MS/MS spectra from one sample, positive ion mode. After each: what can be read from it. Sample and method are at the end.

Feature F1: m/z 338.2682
m/z 296.258 intensiteit 100 <C18H34NO2+ (loss of C2H2O)>; m/z 278.248 intensiteit 60 <C18H32NO+ (loss of C2H4O2)>; m/z 95.086 intensiteit 38 <C7H11+>; m/z 338.268 intensiteit 34 <precursor>; m/z 100.113 intensiteit 25 <C6H14N+>; m/z 81.071 intensiteit 23 <C6H9+>; m/z 109.102 intensiteit 19 <C8H13+>; m/z 212.163 intensiteit 18; m/z 261.221 intensiteit 13 <C18H29O+ (loss of C2H7NO2)>; m/z 93.071 intensiteit 13 <C7H9+>; m/z 112.112 intensiteit 13 <C7H14N+>; m/z 297.261 intensiteit 13; m/z 238.180 intensiteit 13 <C14H24NO2+ (loss of C6H12O)>; m/z 194.153 intensiteit 12 <C12H20NO+ (loss of C8H16O2)>; m/z 140.143 intensiteit 12 <C9H18N+ (loss of C11H18O3)>; m/z 279.239 intensiteit 12; m/z 123.116 intensiteit 11 <C9H15+>; m/z 335.189 intensiteit 11; m/z 114.127 intensiteit 10 <C7H16N+>; m/z 177.127 intensiteit 10 <C12H17O+ (loss of C8H19NO2)>; m/z 147.116 intensiteit 10 <C11H15+ (loss of C9H21NO3)>; m/z 149.131 intensiteit 10; m/z 154.123 intensiteit 10 <C9H16NO+ (loss of C11H20O2)>; m/z 135.116 intensiteit 9; m/z 67.055 intensiteit 9 <C5H7+>; m/z 121.102 intensiteit 9; m/z 107.086 intensiteit 8 <C8H11+>; m/z 173.132 intensiteit 8 <C13H17+ (loss of C7H19NO3)>; m/z 79.055 intensiteit 7 <C6H7+>; m/z 145.102 intensiteit 7 <C11H13+ (loss of C9H23NO3)>; m/z 119.087 intensiteit 6 <C9H11+>; m/z 163.146 intensiteit 6; m/z 320.260 intensiteit 5 <C20H34NO2+ (loss of H2O)>; m/z 137.133 intensiteit 5 <C10H17+>; m/z 159.116 intensiteit 5; m/z 149.096 intensiteit 5 <C10H13O+ (loss of C10H23NO2)>
Annotation: Composition C20H36NO3+; not identified further. Retention time: 324 s.

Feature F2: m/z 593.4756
m/z 279.231 intensiteit 100 <C18H31O2+>; m/z 261.221 intensiteit 18 <C18H29O+>; m/z 280.234 intensiteit 17; m/z 95.086 intensiteit 17 <C7H11+>; m/z 109.102 intensiteit 15 <C8H13+>; m/z 297.242 intensiteit 13 <C18H33O3+>; m/z 81.071 intensiteit 12 <C6H9+>; m/z 137.132 intensiteit 11 <C10H17+>; m/z 123.116 intensiteit 11 <C9H15+>; m/z 147.117 intensiteit 8 <C11H15+>; m/z 135.116 intensiteit 8; m/z 173.133 intensiteit 8 <C13H17+>; m/z 171.101 intensiteit 7 <C9H15O3+>; m/z 243.211 intensiteit 7 <C18H27+>; m/z 153.128 intensiteit 6 <C10H17O+>; m/z 125.096 intensiteit 6 <C8H13O+>; m/z 163.148 intensiteit 6 <C12H19+>; m/z 107.085 intensiteit 6 <C8H11+>; m/z 149.132 intensiteit 6 <C11H17+>; m/z 139.111 intensiteit 6 <C9H15O+>; m/z 209.152 intensiteit 5; m/z 121.101 intensiteit 5; m/z 97.102 intensiteit 5 <C7H13+>; m/z 151.148 intensiteit 5 <C11H19+>; m/z 195.137 intensiteit 4 <C12H19O2+>; m/z 251.238 intensiteit 4 <C17H31O+>; m/z 159.117 intensiteit 4; m/z 187.148 intensiteit 4; m/z 262.227 intensiteit 4; m/z 149.095 intensiteit 4; m/z 177.129 intensiteit 4; m/z 163.112 intensiteit 4; m/z 223.169 intensiteit 4; m/z 155.106 intensiteit 4; m/z 145.101 intensiteit 3; m/z 167.107 intensiteit 3
Annotation: Composition C36H65O6+; not identified further. Retention time: 327 s.

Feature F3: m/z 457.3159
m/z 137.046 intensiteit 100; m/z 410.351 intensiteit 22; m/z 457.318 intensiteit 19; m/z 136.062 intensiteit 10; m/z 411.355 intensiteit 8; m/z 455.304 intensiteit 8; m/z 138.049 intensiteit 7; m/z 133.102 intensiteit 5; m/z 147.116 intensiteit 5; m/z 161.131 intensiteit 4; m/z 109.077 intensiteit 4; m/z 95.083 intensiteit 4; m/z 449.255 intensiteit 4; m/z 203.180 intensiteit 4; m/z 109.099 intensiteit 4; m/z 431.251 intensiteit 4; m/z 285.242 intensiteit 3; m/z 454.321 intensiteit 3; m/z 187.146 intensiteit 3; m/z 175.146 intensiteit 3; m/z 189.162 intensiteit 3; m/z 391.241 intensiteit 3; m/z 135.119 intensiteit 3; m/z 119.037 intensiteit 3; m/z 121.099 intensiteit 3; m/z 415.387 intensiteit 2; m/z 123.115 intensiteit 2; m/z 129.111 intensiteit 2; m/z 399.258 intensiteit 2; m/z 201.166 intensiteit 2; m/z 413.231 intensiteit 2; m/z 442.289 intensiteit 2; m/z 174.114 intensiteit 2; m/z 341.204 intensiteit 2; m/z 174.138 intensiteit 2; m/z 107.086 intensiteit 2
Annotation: Unknown. Retention time: 328 s.

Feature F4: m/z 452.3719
m/z 174.112 intensiteit 100 <C8H16NO3+>; m/z 128.107 intensiteit 67 <C7H14NO+>; m/z 118.050 intensiteit 15 <C4H8NO3+>; m/z 146.117 intensiteit 13 <C7H16NO2+>; m/z 175.116 intensiteit 10; m/z 129.110 intensiteit 7; m/z 86.097 intensiteit 4; m/z 406.367 intensiteit 3; m/z 100.113 intensiteit 2; m/z 452.371 intensiteit 1 <precursor>; m/z 147.121 intensiteit 1; m/z 72.045 intensiteit 1; m/z 407.370 intensiteit 1
Annotation: The ion is best explained as C27H50NO4+. Retention time: 331 s.

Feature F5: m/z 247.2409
m/z 93.070 intensiteit 100 <C7H9+ (loss of C11H22)>; m/z 121.101 intensiteit 85; m/z 107.086 intensiteit 79 <C8H11+ (loss of C10H20)>; m/z 135.117 intensiteit 74; m/z 79.054 intensiteit 52 <C6H7+ (loss of C12H24)>; m/z 149.132 intensiteit 49 <C11H17+ (loss of C7H14)>; m/z 95.085 intensiteit 46 <C7H11+ (loss of C11H20)>; m/z 81.070 intensiteit 35 <C6H9+ (loss of C12H22)>; m/z 91.055 intensiteit 28 <C7H7+ (loss of C11H24)>; m/z 163.148 intensiteit 26 <C12H19+ (loss of C6H12)>; m/z 109.101 intensiteit 23 <C8H13+ (loss of C10H18)>; m/z 247.241 intensiteit 21 <precursor>; m/z 177.163 intensiteit 14; m/z 105.070 intensiteit 12 <C8H9+ (loss of C10H22)>; m/z 67.055 intensiteit 11 <C5H7+ (loss of C13H24)>; m/z 123.116 intensiteit 10 <C9H15+ (loss of C9H16)>; m/z 191.179 intensiteit 8 <C14H23+ (loss of C4H8)>; m/z 94.073 intensiteit 7; m/z 136.120 intensiteit 7; m/z 108.089 intensiteit 6; m/z 122.105 intensiteit 6; m/z 119.086 intensiteit 6 <C9H11+ (loss of C9H20)>; m/z 77.039 intensiteit 5 <C6H5+ (loss of C12H26)>; m/z 133.102 intensiteit 5 <C10H13+ (loss of C8H18)>; m/z 205.194 intensiteit 5; m/z 137.133 intensiteit 5 <C10H17+ (loss of C8H14)>; m/z 150.136 intensiteit 4; m/z 165.164 intensiteit 4; m/z 80.058 intensiteit 4; m/z 92.058 intensiteit 3; m/z 147.117 intensiteit 3; m/z 151.146 intensiteit 3; m/z 82.075 intensiteit 3; m/z 96.090 intensiteit 3; m/z 97.101 intensiteit 3; m/z 83.087 intensiteit 3
Annotation: Composition C18H31+; not identified further. Retention time: 334 s.

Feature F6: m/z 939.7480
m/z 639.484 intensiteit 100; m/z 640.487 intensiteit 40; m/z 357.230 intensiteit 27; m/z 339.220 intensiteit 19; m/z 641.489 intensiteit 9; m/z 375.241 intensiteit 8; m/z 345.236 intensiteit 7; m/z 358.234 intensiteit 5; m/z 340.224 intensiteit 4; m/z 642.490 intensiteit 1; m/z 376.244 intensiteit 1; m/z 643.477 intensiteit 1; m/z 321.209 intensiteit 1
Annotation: No confident match or formula. Retention time: 335 s.

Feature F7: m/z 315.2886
m/z 95.086 intensiteit 100 <C7H11+>; m/z 81.071 intensiteit 61 <C6H9+>; m/z 109.102 intensiteit 53 <C8H13+>; m/z 135.117 intensiteit 44; m/z 121.102 intensiteit 43; m/z 93.070 intensiteit 27 <C7H9+>; m/z 123.118 intensiteit 24 <C9H15+ (loss of C10H24O3)>; m/z 107.085 intensiteit 21 <C8H11+>; m/z 83.086 intensiteit 19 <C6H11+>; m/z 149.132 intensiteit 17 <C11H17+ (loss of C8H22O3)>; m/z 97.101 intensiteit 16 <C7H13+>; m/z 67.056 intensiteit 16; m/z 79.054 intensiteit 10 <C6H7+>; m/z 96.089 intensiteit 10; m/z 69.071 intensiteit 9 <C5H9+>; m/z 110.105 intensiteit 7; m/z 91.055 intensiteit 6 <C7H7+>; m/z 136.120 intensiteit 5; m/z 279.268 intensiteit 5 <C19H35O+ (loss of 2 H2O)>; m/z 163.149 intensiteit 5 <C12H19+ (loss of C7H20O3)>; m/z 137.133 intensiteit 5 <C10H17+ (loss of C9H22O3)>; m/z 122.104 intensiteit 4; m/z 111.115 intensiteit 4; m/z 82.073 intensiteit 4; m/z 85.067 intensiteit 3; m/z 131.088 intensiteit 3; m/z 124.118 intensiteit 3; m/z 68.058 intensiteit 3; m/z 145.101 intensiteit 3; m/z 261.258 intensiteit 3; m/z 139.114 intensiteit 3; m/z 71.086 intensiteit 2; m/z 191.183 intensiteit 2
Annotation: C19H39O3+; most likely C19H38O3 as [M+H]+. No structure assigned. Retention time: 338 s.

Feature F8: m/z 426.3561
m/z 85.029 intensiteit 100 <C4H5O2+>; m/z 426.356 intensiteit 78 <precursor>; m/z 339.220 intensiteit 28; m/z 165.090 intensiteit 23; m/z 357.231 intensiteit 22; m/z 321.211 intensiteit 19; m/z 144.101 intensiteit 12; m/z 340.225 intensiteit 9; m/z 174.115 intensiteit 9; m/z 95.086 intensiteit 7 <C7H11+>; m/z 109.101 intensiteit 7 <C8H13+>; m/z 135.116 intensiteit 7; m/z 367.283 intensiteit 5 <C22H39O4+ (loss of C3H9N)>; m/z 107.085 intensiteit 5 <C8H11+>; m/z 324.327 intensiteit 5 <C21H42NO+ (loss of C4H6O3)>; m/z 121.101 intensiteit 4; m/z 123.116 intensiteit 4 <C9H15+>; m/z 128.106 intensiteit 4; m/z 83.088 intensiteit 4; m/z 265.253 intensiteit 4 <C18H33O+ (loss of C7H15NO3)>; m/z 86.032 intensiteit 4; m/z 247.242 intensiteit 4; m/z 358.235 intensiteit 4; m/z 375.239 intensiteit 3; m/z 81.069 intensiteit 3; m/z 297.203 intensiteit 3; m/z 79.053 intensiteit 3; m/z 147.118 intensiteit 3; m/z 97.101 intensiteit 3; m/z 111.116 intensiteit 3; m/z 67.055 intensiteit 3; m/z 142.087 intensiteit 3; m/z 424.271 intensiteit 3; m/z 149.131 intensiteit 3; m/z 205.126 intensiteit 2; m/z 139.113 intensiteit 2
Annotation: Fragments are those of a acylcarnitine. Mass fits CAR 18:1, C25H47NO4, as [M+H]+. Retention time: 340 s.
